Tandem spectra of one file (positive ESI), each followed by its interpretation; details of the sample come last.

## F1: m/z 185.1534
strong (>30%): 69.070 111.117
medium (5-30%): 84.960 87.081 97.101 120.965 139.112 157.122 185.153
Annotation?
Ion formula C11H21O2+; adduct and structure open. RT = 300 s.
Peak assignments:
  69.070 = C5H9+
  87.081 = C5H11O+
  97.101 = C7H13+
  111.117 = C8H15+
  139.112 = C9H15O+
  157.122 = C9H17O2+
  185.153 = C11H21O2+ (precursor)

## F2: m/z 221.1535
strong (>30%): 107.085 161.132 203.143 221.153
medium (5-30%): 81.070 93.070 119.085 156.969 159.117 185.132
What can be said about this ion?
Ion formula C14H21O2+; adduct and structure open. RT = 309 s.
Peak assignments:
  81.070 = C6H9+
  93.070 = C7H9+
  107.085 = C8H11+
  119.085 = C9H11+
  159.117 = C12H15+
  161.132 = C12H17+
  185.132 = C14H17+
  203.143 = C14H19O+
  221.153 = C14H21O2+ (precursor)

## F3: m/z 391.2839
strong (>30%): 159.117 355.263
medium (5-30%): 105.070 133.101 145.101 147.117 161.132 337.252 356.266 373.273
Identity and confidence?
Likely formula C24H38O4 ([M+H]+, ion C24H39O4+). RT = 281 s.
Candidates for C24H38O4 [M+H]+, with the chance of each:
  CC(CCC(=O)O)C1CCC2C3CC(=O)C4CC(O)CCC4(C)C3CCC12C (0.09)
  3beta,7beta-Dihydroxychol-5-en-24-oic Acid, CC(CCC(=O)O)C1CCC2C3C(O)C=C4CC(O)CCC4(C)C3CCC12C (0.05)
  other (0.86)
Peak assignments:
  105.070 = C8H9+
  133.101 = C10H13+
  145.101 = C11H13+
  147.117 = C11H15+
  159.117 = C12H15+
  161.132 = C12H17+
  337.252 = C24H33O+
  355.263 = C24H35O2+
  373.273 = C24H37O3+

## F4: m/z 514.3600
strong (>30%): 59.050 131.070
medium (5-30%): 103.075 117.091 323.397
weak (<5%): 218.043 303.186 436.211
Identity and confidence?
Likely formula C24H48O10 ([M+NH4]+, ion C24H52NO10+). RT = 278 s.
Candidates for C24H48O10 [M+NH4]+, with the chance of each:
  CC(O)COC(C)COC(C)COC(C)COC(C)COC(C)COC(C)COC(C)C(=O)O (in silico) (0.16)
  CC(O)COC(C)COC(C)COC(C)C(=O)OC(C)COC(C)COC(C)COC(C)CO (0.08)
  CC(O)COC(C)COC(C)COC(C)COC(C)COC(C)COC(C)COCCC(=O)O (0.04)
  other (0.72)
Peak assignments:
  59.050 = C3H7O+
  103.075 = C5H11O2+
  117.091 = C6H13O2+
  131.070 = C6H11O3+

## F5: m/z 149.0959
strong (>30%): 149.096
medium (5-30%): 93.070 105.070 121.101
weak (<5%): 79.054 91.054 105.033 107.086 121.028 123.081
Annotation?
Ion formula C10H13O+; adduct and structure open. RT = 350 s.
Peak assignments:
  79.054 = C6H7+
  91.054 = C7H7+
  93.070 = C7H9+
  105.033 = C7H5O+
  105.070 = C8H9+
  107.086 = C8H11+
  121.101 = C9H13+
  123.081 = C8H11O+
  149.096 = C10H13O+ (precursor)

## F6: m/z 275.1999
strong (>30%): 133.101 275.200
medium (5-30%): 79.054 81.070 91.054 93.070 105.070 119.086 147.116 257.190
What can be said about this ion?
Ion formula C18H27O2+; adduct and structure open. RT = 284 s.
Peak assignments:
  79.054 = C6H7+
  81.070 = C6H9+
  91.054 = C7H7+
  93.070 = C7H9+
  105.070 = C8H9+
  119.086 = C9H11+
  133.101 = C10H13+
  147.116 = C11H15+
  257.190 = C18H25O+
  275.200 = C18H27O2+ (precursor)

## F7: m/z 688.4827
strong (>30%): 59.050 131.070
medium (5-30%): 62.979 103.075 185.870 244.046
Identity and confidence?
Likely formula C33H66O13 ([M+NH4]+, ion C33H70NO13+). Likely class: Organooxygen compounds. RT = 335 s.
Candidates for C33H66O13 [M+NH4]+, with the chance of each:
  CC(O)COC(C)COC(C)COC(C)COC(C)COC(C)COC(C)COC(C)COC(C)COC(C)COC(C)C(=O)O (in silico) (0.10)
  CC(O)COC(C)COC(C)COC(C)COC(C)COC(C)COC(C)COC(C)COC(C)COC(C)COCCC(=O)O (0.08)
  other (0.82)
Peak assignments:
  59.050 = C3H7O+
  103.075 = C5H11O2+
  131.070 = C6H11O3+
  244.046 = C9H10NO7+

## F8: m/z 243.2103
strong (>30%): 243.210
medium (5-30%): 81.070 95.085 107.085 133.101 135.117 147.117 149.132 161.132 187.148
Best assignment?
Ion formula C18H27+; adduct and structure open. RT = 344 s.
Peak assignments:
  81.070 = C6H9+
  95.085 = C7H11+
  107.085 = C8H11+
  133.101 = C10H13+
  135.117 = C10H15+
  147.117 = C11H15+
  149.132 = C11H17+
  161.132 = C12H17+
  187.148 = C14H19+
  243.210 = C18H27+ (precursor)

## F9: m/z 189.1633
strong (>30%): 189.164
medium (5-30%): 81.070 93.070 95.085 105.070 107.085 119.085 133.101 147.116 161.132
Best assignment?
Ion formula C14H21+; adduct and structure open. RT = 308 s.
Peak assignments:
  81.070 = C6H9+
  93.070 = C7H9+
  95.085 = C7H11+
  105.070 = C8H9+
  107.085 = C8H11+
  119.085 = C9H11+
  133.101 = C10H13+
  147.116 = C11H15+
  161.132 = C12H17+
  189.164 = C14H21+ (precursor)

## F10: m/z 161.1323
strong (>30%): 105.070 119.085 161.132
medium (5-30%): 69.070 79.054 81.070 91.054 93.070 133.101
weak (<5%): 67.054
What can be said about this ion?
Ion formula C12H17+; adduct and structure open. RT = 305 s.
Peak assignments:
  67.054 = C5H7+
  69.070 = C5H9+
  79.054 = C6H7+
  81.070 = C6H9+
  91.054 = C7H7+
  93.070 = C7H9+
  105.070 = C8H9+
  119.085 = C9H11+
  133.101 = C10H13+
  161.132 = C12H17+ (precursor)

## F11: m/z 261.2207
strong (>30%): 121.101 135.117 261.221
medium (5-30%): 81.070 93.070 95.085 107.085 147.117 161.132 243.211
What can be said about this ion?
Ion formula C18H29O+; adduct and structure open. RT = 320 s.
Peak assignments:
  81.070 = C6H9+
  93.070 = C7H9+
  95.085 = C7H11+
  107.085 = C8H11+
  121.101 = C9H13+
  135.117 = C10H15+
  147.117 = C11H15+
  161.132 = C12H17+
  243.211 = C18H27+
  261.221 = C18H29O+ (precursor)

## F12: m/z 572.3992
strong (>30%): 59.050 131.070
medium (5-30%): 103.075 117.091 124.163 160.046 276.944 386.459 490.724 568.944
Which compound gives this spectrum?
Likely formula C27H54O11 ([M+NH4]+, ion C27H58NO11+). RT = 297 s.
Candidates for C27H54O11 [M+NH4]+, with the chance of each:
  CC(O)COC(C)COC(C)COC(C)COC(C)COC(C)COC(C)COC(C)COC(C)C(=O)O (in silico) (0.10)
  CC(O)COC(C)COC(C)COC(C)C(=O)OC(C)COC(C)COC(C)COC(C)COC(C)CO (0.08)
  CC(O)COC(C)COC(C)COC(C)COC(C)COC(C)COC(C)COC(C)COCCC(=O)O (0.07)
  other (0.75)
Peak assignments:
  59.050 = C3H7O+
  103.075 = C5H11O2+
  117.091 = C6H13O2+
  131.070 = C6H11O3+

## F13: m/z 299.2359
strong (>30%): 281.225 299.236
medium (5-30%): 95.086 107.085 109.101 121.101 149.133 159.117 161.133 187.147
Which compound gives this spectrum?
Ion formula C21H31O+; adduct and structure open. Likely class: Steroids and steroid derivatives. RT = 295 s.
Peak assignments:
  95.086 = C7H11+
  107.085 = C8H11+
  109.101 = C8H13+
  121.101 = C9H13+
  149.133 = C11H17+
  159.117 = C12H15+
  161.133 = C12H17+
  281.225 = C21H29+
  299.236 = C21H31O+ (precursor)

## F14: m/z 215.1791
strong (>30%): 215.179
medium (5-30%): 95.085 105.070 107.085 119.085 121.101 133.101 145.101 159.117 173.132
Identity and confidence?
Ion formula C16H23+; adduct and structure open. RT = 307 s.
Peak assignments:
  95.085 = C7H11+
  105.070 = C8H9+
  107.085 = C8H11+
  119.085 = C9H11+
  121.101 = C9H13+
  133.101 = C10H13+
  145.101 = C11H13+
  159.117 = C12H15+
  173.132 = C13H17+
  215.179 = C16H23+ (precursor)

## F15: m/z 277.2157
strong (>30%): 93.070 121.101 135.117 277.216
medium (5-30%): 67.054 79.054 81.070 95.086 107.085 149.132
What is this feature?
Ion formula C18H29O2+; adduct and structure open. Likely class: Fatty Acyls. RT = 302 s.
Peak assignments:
  67.054 = C5H7+
  79.054 = C6H7+
  81.070 = C6H9+
  93.070 = C7H9+
  95.086 = C7H11+
  107.085 = C8H11+
  121.101 = C9H13+
  135.117 = C10H15+
  149.132 = C11H17+
  277.216 = C18H29O2+ (precursor)

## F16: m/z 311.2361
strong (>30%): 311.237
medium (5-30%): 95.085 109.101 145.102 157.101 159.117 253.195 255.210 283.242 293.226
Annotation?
Ion formula C22H31O+; adduct and structure open. RT = 276 s.
Peak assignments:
  95.085 = C7H11+
  109.101 = C8H13+
  145.102 = C11H13+
  157.101 = C12H13+
  159.117 = C12H15+
  253.195 = C19H25+
  255.210 = C19H27+
  283.242 = C21H31+
  293.226 = C22H29+
  311.237 = C22H31O+ (precursor)

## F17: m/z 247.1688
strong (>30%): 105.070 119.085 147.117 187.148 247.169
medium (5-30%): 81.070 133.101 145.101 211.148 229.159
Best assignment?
Ion formula C16H23O2+; adduct and structure open. RT = 305 s.
Peak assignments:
  81.070 = C6H9+
  105.070 = C8H9+
  119.085 = C9H11+
  133.101 = C10H13+
  145.101 = C11H13+
  147.117 = C11H15+
  187.148 = C14H19+
  211.148 = C16H19+
  229.159 = C16H21O+
  247.169 = C16H23O2+ (precursor)

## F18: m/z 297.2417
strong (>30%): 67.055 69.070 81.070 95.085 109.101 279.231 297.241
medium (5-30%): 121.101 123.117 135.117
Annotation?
Ion formula C18H33O3+; adduct and structure open. RT = 320 s.
Peak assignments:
  67.055 = C5H7+
  69.070 = C5H9+
  81.070 = C6H9+
  95.085 = C7H11+
  109.101 = C8H13+
  121.101 = C9H13+
  123.117 = C9H15+
  135.117 = C10H15+
  279.231 = C18H31O2+
  297.241 = C18H33O3+ (precursor)

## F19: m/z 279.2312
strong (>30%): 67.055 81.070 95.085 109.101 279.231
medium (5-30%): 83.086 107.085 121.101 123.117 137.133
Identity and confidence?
Ion formula C18H31O2+; adduct and structure open. RT = 289 s.
Peak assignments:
  67.055 = C5H7+
  81.070 = C6H9+
  83.086 = C6H11+
  95.085 = C7H11+
  107.085 = C8H11+
  109.101 = C8H13+
  121.101 = C9H13+
  123.117 = C9H15+
  137.133 = C10H17+
  279.231 = C18H31O2+ (precursor)

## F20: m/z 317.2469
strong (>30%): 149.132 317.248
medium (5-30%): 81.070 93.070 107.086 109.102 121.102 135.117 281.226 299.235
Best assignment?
Ion formula C21H33O2+; adduct and structure open. Likely class: Steroids and steroid derivatives. RT = 296 s.
Candidates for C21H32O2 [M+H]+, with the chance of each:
  CC(=O)C1=CCC2C3CCC4CC(O)CCC4(C)C3CCC12C (0.23)
  CC(=O)C1CC(=O)C2C3CCC4CCCCC4(C)C3CCC12C (0.03)
  other (0.74)
Peak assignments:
  81.070 = C6H9+
  93.070 = C7H9+
  107.086 = C8H11+
  109.102 = C8H13+
  121.102 = C9H13+
  135.117 = C10H15+
  149.132 = C11H17+
  281.226 = C21H29+
  317.248 = C21H33O2+ (precursor)

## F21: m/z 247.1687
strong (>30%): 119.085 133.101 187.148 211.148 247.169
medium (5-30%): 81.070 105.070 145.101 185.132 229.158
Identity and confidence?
Ion formula C16H23O2+; adduct and structure open. RT = 344 s.
Peak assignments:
  81.070 = C6H9+
  105.070 = C8H9+
  119.085 = C9H11+
  133.101 = C10H13+
  145.101 = C11H13+
  185.132 = C14H17+
  187.148 = C14H19+
  211.148 = C16H19+
  229.158 = C16H21O+
  247.169 = C16H23O2+ (precursor)

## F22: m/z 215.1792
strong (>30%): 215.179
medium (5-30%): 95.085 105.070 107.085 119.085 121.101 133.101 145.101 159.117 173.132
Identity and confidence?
Ion formula C16H23+; adduct and structure open. RT = 344 s.
Peak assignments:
  95.085 = C7H11+
  105.070 = C8H9+
  107.085 = C8H11+
  119.085 = C9H11+
  121.101 = C9H13+
  133.101 = C10H13+
  145.101 = C11H13+
  159.117 = C12H15+
  173.132 = C13H17+
  215.179 = C16H23+ (precursor)

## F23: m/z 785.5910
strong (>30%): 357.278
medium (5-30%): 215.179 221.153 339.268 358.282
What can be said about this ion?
Ion formula C48H81O8+; adduct and structure open. Likely class: Steroids and steroid derivatives. RT = 346 s.
Candidates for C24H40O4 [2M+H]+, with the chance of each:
  Deoxycholic acid, CC(CCC(=O)O)C1CCC2C3CCC4CC(O)CCC4(C)C3CC(O)C12C (0.30)
  other (0.70)
Peak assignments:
  215.179 = C16H23+
  221.153 = C14H21O2+
  339.268 = C24H35O+
  357.278 = C24H37O2+

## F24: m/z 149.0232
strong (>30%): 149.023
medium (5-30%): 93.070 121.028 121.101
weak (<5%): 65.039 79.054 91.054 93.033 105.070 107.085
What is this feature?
Ion formula C8H5O3+; adduct and structure open. RT = 299 s.
Peak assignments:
  65.039 = C5H5+
  93.033 = C6H5O+
  121.028 = C7H5O2+
  149.023 = C8H5O3+ (precursor)

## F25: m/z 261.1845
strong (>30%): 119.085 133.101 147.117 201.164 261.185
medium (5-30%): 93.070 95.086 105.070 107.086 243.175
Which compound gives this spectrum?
Ion formula C17H25O2+; adduct and structure open. RT = 308 s.
Peak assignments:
  93.070 = C7H9+
  95.086 = C7H11+
  105.070 = C8H9+
  107.086 = C8H11+
  119.085 = C9H11+
  133.101 = C10H13+
  147.117 = C11H15+
  201.164 = C15H21+
  243.175 = C17H23O+
  261.185 = C17H25O2+ (precursor)

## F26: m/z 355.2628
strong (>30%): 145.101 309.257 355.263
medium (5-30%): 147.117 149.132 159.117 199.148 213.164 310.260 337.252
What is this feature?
Ion formula C24H35O2+; adduct and structure open. Likely class: Steroids and steroid derivatives. RT = 325 s.
Peak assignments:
  145.101 = C11H13+
  147.117 = C11H15+
  149.132 = C11H17+
  159.117 = C12H15+
  199.148 = C15H19+
  213.164 = C16H21+
  309.257 = C23H33+
  337.252 = C24H33O+
  355.263 = C24H35O2+ (precursor)

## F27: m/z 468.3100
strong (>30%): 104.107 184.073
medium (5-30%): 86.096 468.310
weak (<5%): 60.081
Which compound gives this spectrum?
lysophosphatidylcholine; LPC 14:0; C22H46NO7P; [M+H]+. RT = 338 s.
Peak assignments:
  60.081 = C3H10N+
  86.096 = C5H12N+
  104.107 = C5H14NO+
  184.073 = C5H15NO4P+
  468.310 = C22H47NO7P+ (precursor)

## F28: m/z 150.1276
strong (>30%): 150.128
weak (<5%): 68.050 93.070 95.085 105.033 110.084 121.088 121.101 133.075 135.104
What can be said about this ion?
Ion formula C10H16N+; adduct and structure open. RT = 349 s.
Peak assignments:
  68.050 = C4H6N+
  93.070 = C7H9+
  95.085 = C7H11+
  121.088 = C8H11N+•
  121.101 = C9H13+
  135.104 = C9H13N+•
  150.128 = C10H16N+ (precursor)

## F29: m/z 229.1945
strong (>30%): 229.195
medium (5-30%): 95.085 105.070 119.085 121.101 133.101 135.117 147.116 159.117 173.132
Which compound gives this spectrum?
Ion formula C17H25+; adduct and structure open. RT = 346 s.
Peak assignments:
  95.085 = C7H11+
  105.070 = C8H9+
  119.085 = C9H11+
  121.101 = C9H13+
  133.101 = C10H13+
  135.117 = C10H15+
  147.116 = C11H15+
  159.117 = C12H15+
  173.132 = C13H17+
  229.195 = C17H25+ (precursor)

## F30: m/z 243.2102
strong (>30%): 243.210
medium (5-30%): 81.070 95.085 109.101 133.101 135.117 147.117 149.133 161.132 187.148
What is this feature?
Ion formula C18H27+; adduct and structure open. RT = 307 s.
Peak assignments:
  81.070 = C6H9+
  95.085 = C7H11+
  109.101 = C8H13+
  133.101 = C10H13+
  135.117 = C10H15+
  147.117 = C11H15+
  149.133 = C11H17+
  161.132 = C12H17+
  187.148 = C14H19+
  243.210 = C18H27+ (precursor)

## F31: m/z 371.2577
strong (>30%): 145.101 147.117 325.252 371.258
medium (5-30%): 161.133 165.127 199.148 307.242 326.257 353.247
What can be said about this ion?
Ion formula C24H35O3+; adduct and structure open. Likely class: Steroids and steroid derivatives. RT = 330 s.
Peak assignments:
  145.101 = C11H13+
  147.117 = C11H15+
  161.133 = C12H17+
  165.127 = C11H17O+
  199.148 = C15H19+
  307.242 = C23H31+
  325.252 = C23H33O+
  353.247 = C24H33O2+
  371.258 = C24H35O3+ (precursor)

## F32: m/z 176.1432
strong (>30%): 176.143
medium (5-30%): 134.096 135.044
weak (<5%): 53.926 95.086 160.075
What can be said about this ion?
Ion formula C12H18N+; adduct and structure open. RT = 342 s.
Peak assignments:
  95.086 = C7H11+
  134.096 = C9H12N+
  176.143 = C12H18N+ (precursor)

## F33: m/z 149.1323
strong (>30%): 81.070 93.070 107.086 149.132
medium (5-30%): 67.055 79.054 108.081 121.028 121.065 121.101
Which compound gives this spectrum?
Ion formula C11H17+; adduct and structure open. RT = 310 s.
Peak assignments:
  67.055 = C5H7+
  79.054 = C6H7+
  81.070 = C6H9+
  93.070 = C7H9+
  107.086 = C8H11+
  121.101 = C9H13+
  149.132 = C11H17+ (precursor)

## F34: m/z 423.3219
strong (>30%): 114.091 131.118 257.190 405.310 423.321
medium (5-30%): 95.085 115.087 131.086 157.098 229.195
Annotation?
Likely formula C24H42N2O4 ([M+H]+, ion C24H43N2O4+). RT = 290 s.
Peak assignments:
  95.085 = C7H11+
  114.091 = C6H12NO+
  115.087 = C5H11N2O+
  131.086 = C10H11+
  131.118 = C6H15N2O+
  229.195 = C17H25+
  405.310 = C24H41N2O3+
  423.321 = C24H43N2O4+ (precursor)

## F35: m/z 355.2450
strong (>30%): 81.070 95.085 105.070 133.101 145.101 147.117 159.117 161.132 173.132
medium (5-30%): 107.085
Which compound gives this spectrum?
Formula only (level 4): C18H36O5, [M+Na]+. RT = 280 s.
Peak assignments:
  81.070 = C6H9+
  95.085 = C7H11+
  105.070 = C8H9+
  107.085 = C8H11+
  133.101 = C10H13+
  145.101 = C11H13+
  147.117 = C11H15+
  159.117 = C12H15+
  161.132 = C12H17+
  173.132 = C13H17+

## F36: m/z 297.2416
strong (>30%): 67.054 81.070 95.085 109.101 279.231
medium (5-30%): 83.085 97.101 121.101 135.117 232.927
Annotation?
Ion formula C18H33O3+; adduct and structure open. RT = 343 s.
Peak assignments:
  67.054 = C5H7+
  81.070 = C6H9+
  83.085 = C6H11+
  95.085 = C7H11+
  97.101 = C7H13+
  109.101 = C8H13+
  121.101 = C9H13+
  135.117 = C10H15+
  279.231 = C18H31O2+

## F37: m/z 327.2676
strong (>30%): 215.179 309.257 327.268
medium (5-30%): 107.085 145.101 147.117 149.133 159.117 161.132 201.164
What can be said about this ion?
Ion formula C23H35O+; adduct and structure open. Likely class: Steroids and steroid derivatives. RT = 308 s.
Candidates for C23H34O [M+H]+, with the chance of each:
  C=C1C=CCC23CCC4C(CCC5CC(O)CCC54C)C2CCC13 (0.07)
  C#CC(C)C1CCC2C3CC=C4CC(O)CCC4(C)C3CCC12C (0.06)
  CC1CC(O)CC2CCC3=C4CCC5CCCCC5C4=CCC3C12 (0.03)
  other (0.84)
Peak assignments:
  107.085 = C8H11+
  145.101 = C11H13+
  147.117 = C11H15+
  149.133 = C11H17+
  159.117 = C12H15+
  161.132 = C12H17+
  201.164 = C15H21+
  215.179 = C16H23+
  309.257 = C23H33+
  327.268 = C23H35O+ (precursor)

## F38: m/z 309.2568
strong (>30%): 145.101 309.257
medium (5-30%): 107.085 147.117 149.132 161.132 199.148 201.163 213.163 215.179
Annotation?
Ion formula C23H33+; adduct and structure open. Possibly formed in the source. RT = 326 s.
Peak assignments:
  107.085 = C8H11+
  145.101 = C11H13+
  147.117 = C11H15+
  149.132 = C11H17+
  161.132 = C12H17+
  199.148 = C15H19+
  201.163 = C15H21+
  213.163 = C16H21+
  215.179 = C16H23+
  309.257 = C23H33+ (precursor)

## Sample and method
Species: Rattus
Acquired on: Q Exactive
Preparation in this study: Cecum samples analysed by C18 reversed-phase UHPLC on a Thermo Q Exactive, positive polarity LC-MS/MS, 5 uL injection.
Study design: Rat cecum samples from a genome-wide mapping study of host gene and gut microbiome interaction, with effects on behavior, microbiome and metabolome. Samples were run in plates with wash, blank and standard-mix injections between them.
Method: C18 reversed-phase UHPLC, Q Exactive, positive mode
Material: cecum
Title: SEED - Rat Cecum
Tags: SEED, CMI, rat, cecum
Accession: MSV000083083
